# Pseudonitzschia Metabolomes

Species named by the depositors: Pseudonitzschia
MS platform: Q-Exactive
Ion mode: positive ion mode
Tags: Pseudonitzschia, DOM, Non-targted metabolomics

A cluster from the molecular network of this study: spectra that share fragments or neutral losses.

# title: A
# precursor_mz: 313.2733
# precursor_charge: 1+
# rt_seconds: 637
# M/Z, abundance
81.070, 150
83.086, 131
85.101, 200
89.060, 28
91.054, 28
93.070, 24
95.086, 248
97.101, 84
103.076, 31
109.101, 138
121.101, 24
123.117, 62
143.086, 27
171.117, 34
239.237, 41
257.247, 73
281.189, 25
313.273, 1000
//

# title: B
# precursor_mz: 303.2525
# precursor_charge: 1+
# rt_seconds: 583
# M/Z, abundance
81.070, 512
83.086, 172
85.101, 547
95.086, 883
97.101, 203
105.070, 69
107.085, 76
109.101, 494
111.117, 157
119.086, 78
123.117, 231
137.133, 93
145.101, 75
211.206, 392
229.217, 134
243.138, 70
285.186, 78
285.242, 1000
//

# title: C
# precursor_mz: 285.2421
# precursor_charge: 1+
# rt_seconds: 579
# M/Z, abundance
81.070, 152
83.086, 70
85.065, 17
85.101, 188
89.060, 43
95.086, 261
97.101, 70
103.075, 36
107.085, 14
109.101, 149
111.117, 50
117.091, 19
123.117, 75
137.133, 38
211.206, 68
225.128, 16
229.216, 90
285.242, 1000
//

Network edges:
B vs C: delta m/z 18.010, +H2O
A vs C: delta m/z 28.031, +C2H4

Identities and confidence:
B: Fragment formulas: 285.242 C17H33O3+, 95.086 C7H11+, 85.101 C6H13+, 81.070 C6H9+. Level 3: C17H34O4 | [M+H]+ | MG 14:0 or isomer. (monoacylglycerol)
C: Ion formula C17H33O3+; adduct and structure open.
A: Ion formula C19H37O3+; adduct and structure open.
